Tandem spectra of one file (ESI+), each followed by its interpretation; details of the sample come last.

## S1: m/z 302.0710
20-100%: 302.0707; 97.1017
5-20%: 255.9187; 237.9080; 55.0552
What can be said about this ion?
Putatively Fenhexamid (C14H17Cl2NO2, [M+H]+): CC1(C(=O)Nc2ccc(O)c(Cl)c2Cl)CCCCC1 No standard was run, so an isomer is possible. RT 3.6 min.
Assigned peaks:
55.0552 = C4H7+
97.1017 = C7H13+ (*C1(C)CCCCC1)
302.0707 = C14H18Cl2NO2+ (precursor)

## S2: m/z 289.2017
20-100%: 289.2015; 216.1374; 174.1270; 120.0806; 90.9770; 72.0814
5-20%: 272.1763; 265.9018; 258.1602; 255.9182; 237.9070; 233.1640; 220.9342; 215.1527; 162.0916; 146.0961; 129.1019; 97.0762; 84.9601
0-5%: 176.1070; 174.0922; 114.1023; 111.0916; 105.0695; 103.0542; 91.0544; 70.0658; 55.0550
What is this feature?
Level 4: C16H24N4O | [M+H]+. RT 2.0 min.
Assigned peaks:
55.0550 = C4H7+
70.0658 = C4H8N+
72.0814 = C4H10N+
91.0544 = C7H7+ (C9H18N4O lost)
97.0762 = C5H9N2+ (C11H16N2O lost)
103.0542 = C8H7+ (C8H18N4O lost)
105.0695 = C8H9+ (C8H16N4O lost)
111.0916 = C6H11N2+ (C10H14N2O lost)
114.1023 = C5H12N3+ (C11H13NO lost)
120.0806 = C8H10N+ (C8H15N3O lost)
129.1019 = C6H13N2O+ (C10H12N2 lost)
146.0961 = C10H12N+ (C6H13N3O lost)
162.0916 = C10H12NO+ (C6H13N3 lost)
174.0922 = C11H12NO+ (C5H13N3 lost)
174.1270 = C12H16N+ (C4H9N3O lost)
176.1070 = C11H14NO+ (C5H11N3 lost)
233.1640 = C14H21N2O+ (C2H4N2 lost)
258.1602 = C15H20N3O+ (CH5N lost)
272.1763 = C16H22N3O+ (NH3 lost)
289.2015 = C16H25N4O+ (precursor)

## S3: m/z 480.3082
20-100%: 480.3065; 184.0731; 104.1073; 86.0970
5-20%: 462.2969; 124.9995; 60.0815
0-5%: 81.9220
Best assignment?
Fragments are those of a lysophosphatidylcholine. Mass fits LPC 15:1, C23H46NO7P, as [M+H]+. Double-bond position and branching are not determined. RT 4.1 min.
Assigned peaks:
60.0815 = C3H10N+
86.0970 = C5H12N+
104.1073 = C5H14NO+
124.9995 = C2H6O4P+
184.0731 = C5H15NO4P+
462.2969 = C23H45NO6P+ (H2O lost)
480.3065 = C23H47NO7P+ (precursor)

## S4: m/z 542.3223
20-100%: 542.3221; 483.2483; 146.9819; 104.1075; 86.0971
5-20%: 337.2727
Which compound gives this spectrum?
Ion formula C26H50NNaO7P+; adduct and structure open. Likely class: Glycerophospholipids. Confidence 0.97. RT 4.5 min.
Assigned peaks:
86.0971 = C5H12N+
104.1075 = C5H14NO+
146.9819 = C2H5NaO4P+
483.2483 = C23H41NaO7P+ (C3H9N lost)
542.3221 = C26H50NNaO7P+ (precursor)

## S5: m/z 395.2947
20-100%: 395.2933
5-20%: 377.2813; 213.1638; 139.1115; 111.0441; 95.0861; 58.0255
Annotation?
Best ion formula, uncertain: C27H39O2+. Confidence 0.85. RT 2.1 min.
Assigned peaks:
95.0861 = C7H11+
111.0441 = C6H7O2+
139.1115 = C9H15O+
213.1638 = C16H21+ (C11H18O2 lost)
395.2933 = C27H39O2+ (precursor)

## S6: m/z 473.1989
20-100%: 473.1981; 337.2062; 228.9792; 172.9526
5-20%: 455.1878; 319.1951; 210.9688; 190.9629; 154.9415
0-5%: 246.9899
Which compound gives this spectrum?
Not annotated. RT 4.8 min.

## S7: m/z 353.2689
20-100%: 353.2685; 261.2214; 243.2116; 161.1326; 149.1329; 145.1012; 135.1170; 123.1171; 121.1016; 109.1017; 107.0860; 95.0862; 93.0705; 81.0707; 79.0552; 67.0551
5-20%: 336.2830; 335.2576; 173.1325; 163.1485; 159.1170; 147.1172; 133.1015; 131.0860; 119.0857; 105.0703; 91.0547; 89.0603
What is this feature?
Ion formula C21H37O4+; adduct and structure open. Likely class: Fatty Acyls. Confidence 1.00. RT 4.5 min.
Assigned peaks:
67.0551 = C5H7+
79.0552 = C6H7+
81.0707 = C6H9+
91.0547 = C7H7+
93.0705 = C7H9+
95.0862 = C7H11+
105.0703 = C8H9+
107.0860 = C8H11+
109.1017 = C8H13+
119.0857 = C9H11+
121.1016 = C9H13+
123.1171 = C9H15+
131.0860 = C10H11+
133.1015 = C10H13+
135.1170 = C10H15+
145.1012 = C11H13+
147.1172 = C11H15+
149.1329 = C11H17+
159.1170 = C12H15+ (C9H22O4 lost)
161.1326 = C12H17+ (C9H20O4 lost)
163.1485 = C12H19+ (C9H18O4 lost)
173.1325 = C13H17+ (C8H20O4 lost)
243.2116 = C18H27+ (C3H10O4 lost)
261.2214 = C18H29O+ (C3H8O3 lost)
335.2576 = C21H35O3+ (H2O lost)
353.2685 = C21H37O4+ (precursor)

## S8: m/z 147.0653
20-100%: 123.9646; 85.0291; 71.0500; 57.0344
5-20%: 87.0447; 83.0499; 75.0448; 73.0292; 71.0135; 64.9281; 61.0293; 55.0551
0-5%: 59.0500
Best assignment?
Ion formula C6H11O4+; adduct and structure open. Confidence 0.99. RT 2.2 min.
Assigned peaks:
55.0551 = C4H7+ (C2H4O4 lost)
57.0344 = C3H5O+ (C3H6O3 lost)
59.0500 = C3H7O+ (C3H4O3 lost)
61.0293 = C2H5O2+ (C4H6O2 lost)
71.0135 = C3H3O2+ (C3H8O2 lost)
71.0500 = C4H7O+ (C2H4O3 lost)
73.0292 = C3H5O2+ (C3H6O2 lost)
75.0448 = C3H7O2+ (C3H4O2 lost)
83.0499 = C5H7O+ (CH2O2 + H2O lost)
85.0291 = C4H5O2+ (C2H6O2 lost)
87.0447 = C4H7O2+ (C2H4O2 lost)

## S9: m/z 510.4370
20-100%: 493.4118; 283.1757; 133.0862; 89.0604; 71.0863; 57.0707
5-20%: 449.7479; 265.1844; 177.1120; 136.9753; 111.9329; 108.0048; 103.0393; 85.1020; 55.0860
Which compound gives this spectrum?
C27H60NO7+; most likely C27H56O7 as [M+NH4]+. No structure assigned. Likely class: Organooxygen compounds. Confidence 0.91. RT 6.3 min.
Assigned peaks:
57.0707 = C4H9+
71.0863 = C5H11+
85.1020 = C6H13+
103.0393 = C4H7O3+
283.1757 = C12H27O7+
493.4118 = C27H57O7+ (NH3 lost)
Possible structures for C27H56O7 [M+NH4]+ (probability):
CCCCCCCCCCCCCCCOCCOCCOCCOCCOCCOCCO 0.50
not listed 0.50

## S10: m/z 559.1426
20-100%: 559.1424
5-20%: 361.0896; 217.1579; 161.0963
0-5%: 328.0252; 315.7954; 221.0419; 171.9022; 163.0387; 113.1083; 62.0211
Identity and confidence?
C25H28NaO13+; most likely C25H28O13 as [M+Na]+. No structure assigned. Confidence 0.94. RT 1.6 min.
Assigned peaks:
161.0963 = C11H13O+
163.0387 = C9H7O3+
221.0419 = C9H10NaO5+
361.0896 = C16H18NaO8+ (C9H10O5 lost)
559.1424 = C25H28NaO13+ (precursor)
Possible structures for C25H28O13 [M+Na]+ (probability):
COc1cc(C=CC(=O)OCC2OC(Oc3c(OC)cc(C(=O)O)cc3OC)C(O)C(O)C2O)ccc1O (in silico) 0.08
COc1cc(C(=O)OCC2OC3c4c(cc(OC)c(OC)c4OC)C(=O)OC3C(O)C2O)cc(OC)c1O 0.07
COc1cc(C(=O)OCC2OC(Oc3ccc(O)c4c3C(O)CCC4=O)C(O)C(O)C2O)cc(OC)c1O 0.07
not listed 0.78

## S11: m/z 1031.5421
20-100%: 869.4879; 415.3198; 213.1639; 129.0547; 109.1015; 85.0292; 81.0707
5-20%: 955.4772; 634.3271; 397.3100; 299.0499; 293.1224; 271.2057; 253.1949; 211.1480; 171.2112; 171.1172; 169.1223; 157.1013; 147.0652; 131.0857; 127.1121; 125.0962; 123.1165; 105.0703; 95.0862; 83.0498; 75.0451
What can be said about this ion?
[M+H-H2O]+ of C51H84O22: Protodioscin, CC(CCC1(O)OC2CC3C4CC=C5CC(OC6OC(CO)C(OC7OC(C)C(O)C(O)C7O)C(O)C6OC6OC(C)C(O)C(O)C6O)CCC5(C)C4CCC3(C)C2C1C)COC1OC(CO)C(O)C(O)C1O, or an isomer much like it. Confidence 0.91. RT 2.2 min.
Assigned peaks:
75.0451 = C3H7O2+
81.0707 = C6H9+
83.0498 = C5H7O+
85.0292 = C4H5O2+
95.0862 = C7H11+
105.0703 = C8H9+
109.1015 = C8H13+
123.1165 = C9H15+
125.0962 = C8H13O+
127.1121 = C8H15O+
129.0547 = C6H9O3+
131.0857 = C10H11+
147.0652 = C6H11O4+
157.1013 = C12H13+
169.1223 = C10H17O2+
171.1172 = C13H15+
171.2112 = C12H27+
211.1480 = C16H19+
213.1639 = C16H21+
253.1949 = C19H25+
271.2057 = C19H27O+
293.1224 = C12H21O8+
397.3100 = C27H41O2+
415.3198 = C27H43O3+
869.4879 = C45H73O16+ (C6H10O5 lost)

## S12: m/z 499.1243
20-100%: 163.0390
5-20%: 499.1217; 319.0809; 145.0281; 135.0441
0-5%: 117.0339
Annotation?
Isochlorogenic acid A, C25H24O12, [M+H-H2O]+, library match (level 2). SMILES c1c(C=CC(=O)OC2CC(O)(C(=O)O)CC(OC(=O)C=Cc3ccc(O)c(O)c3)C2O)ccc(O)c1O Could also be Cynarin (O=C(C=Cc1ccc(O)c(O)c1)OC1CC(OC(=O)C=Cc2ccc(O)c(O)c2)(C(=O)O)CC(O)C1O). RT 1.5 min.
Assigned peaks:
117.0339 = C8H5O+
135.0441 = C8H7O2+
145.0281 = C9H5O2+
163.0390 = C9H7O3+
319.0809 = C16H15O7+ (C9H8O4 lost)
499.1217 = C25H23O11+ (precursor)

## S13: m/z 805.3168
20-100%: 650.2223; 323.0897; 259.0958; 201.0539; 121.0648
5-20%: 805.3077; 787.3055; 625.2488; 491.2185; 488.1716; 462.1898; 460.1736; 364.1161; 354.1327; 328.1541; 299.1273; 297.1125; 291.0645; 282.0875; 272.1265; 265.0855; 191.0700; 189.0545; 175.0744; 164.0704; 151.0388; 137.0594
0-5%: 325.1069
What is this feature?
C42H49N2O14+; most likely C42H48N2O14 as [M+H]+. No structure assigned. Likely class: Lignan glycosides. Confidence 0.92. RT 1.9 min.
Assigned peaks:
121.0648 = C8H9O+
137.0594 = C8H9O2+
151.0388 = C8H7O3+
164.0704 = C9H10NO2+
189.0545 = C11H9O3+
191.0700 = C11H11O3+
201.0539 = C12H9O3+
259.0958 = C15H15O4+
265.0855 = C17H13O3+
272.1265 = C13H20O6+•
291.0645 = C18H11O4+
297.1125 = C18H17O4+
299.1273 = C18H19O4+
323.0897 = C14H15N2O7+
325.1069 = C19H17O5+
328.1541 = C19H22NO4+
354.1327 = C20H20NO5+
364.1161 = C18H20O8+•
488.1716 = C28H26NO7+
491.2185 = C28H31N2O6+
650.2223 = C34H36NO12+ (C8H13NO2 lost)
787.3055 = C42H47N2O13+ (H2O lost)

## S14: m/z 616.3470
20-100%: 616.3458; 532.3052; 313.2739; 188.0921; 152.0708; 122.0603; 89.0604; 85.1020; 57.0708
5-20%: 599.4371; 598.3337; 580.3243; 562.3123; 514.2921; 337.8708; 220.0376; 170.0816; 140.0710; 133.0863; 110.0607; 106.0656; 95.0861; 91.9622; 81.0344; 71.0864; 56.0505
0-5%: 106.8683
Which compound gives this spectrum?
C27H55NO12P+; most likely C27H54NO12P as [M+H]+. No structure assigned. Confidence 0.90. RT 4.5 min.
Assigned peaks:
56.0505 = C3H6N+
57.0708 = C4H9+
71.0864 = C5H11+
81.0344 = C5H5O+
85.1020 = C6H13+
89.0604 = C4H9O2+
95.0861 = C7H11+
106.0656 = C7H8N+
110.0607 = C6H8NO+
122.0603 = C7H8NO+
133.0863 = C6H13O3+
140.0710 = C7H10NO2+
152.0708 = C8H10NO2+
170.0816 = C8H12NO3+
188.0921 = C8H14NO4+
220.0376 = C7H11NO5P+
313.2739 = C19H37O3+
514.2921 = C26H45NO7P+ (CH10O5 lost)
532.3052 = C26H47NO8P+ (CH8O4 lost)
580.3243 = C27H51NO10P+ (2 H2O lost)
598.3337 = C27H53NO11P+ (H2O lost)
616.3458 = C27H55NO12P+ (precursor)
Possible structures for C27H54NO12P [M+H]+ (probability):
CCCCCCCCCCCCCCCC(=O)OCC(O)COP(=O)(O)OCCNCC1(O)OCC(O)C(O)C1O 0.23
CCCCCCCCCCCCCCCC(=O)OC(CO)COP(=O)(O)OCCNCC1(O)OCC(O)C(O)C1O 0.09
not listed 0.68

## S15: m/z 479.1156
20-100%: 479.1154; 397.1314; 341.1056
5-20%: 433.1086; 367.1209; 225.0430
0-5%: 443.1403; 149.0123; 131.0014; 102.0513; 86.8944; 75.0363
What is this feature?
Not annotated. RT 3.2 min.

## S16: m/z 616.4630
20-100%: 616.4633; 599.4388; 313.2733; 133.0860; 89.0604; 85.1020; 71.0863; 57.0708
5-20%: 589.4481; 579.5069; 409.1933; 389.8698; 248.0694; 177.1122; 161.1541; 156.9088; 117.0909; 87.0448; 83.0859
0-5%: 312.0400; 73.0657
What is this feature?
C30H66NO11+; most likely C30H62O11 as [M+NH4]+. No structure assigned. Confidence 0.95. RT 4.4 min.
Assigned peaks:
57.0708 = C4H9+
71.0863 = C5H11+
73.0657 = C4H9O+
83.0859 = C6H11+
85.1020 = C6H13+
87.0448 = C4H7O2+
89.0604 = C4H9O2+
117.0909 = C6H13O2+
133.0860 = C6H13O3+
161.1541 = C9H21O2+
177.1122 = C8H17O4+
313.2733 = C19H37O3+
599.4388 = C30H63O11+ (NH3 lost)
616.4633 = C30H66NO11+ (precursor)
Possible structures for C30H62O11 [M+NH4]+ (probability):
CCCCCCCCCCOCCOCCOCCOCCOCCOCCOCCOCCOCCOCCO 0.46
not listed 0.54

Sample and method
Organism: Solanum tuberosum
Instrument: Orbitrap
Sample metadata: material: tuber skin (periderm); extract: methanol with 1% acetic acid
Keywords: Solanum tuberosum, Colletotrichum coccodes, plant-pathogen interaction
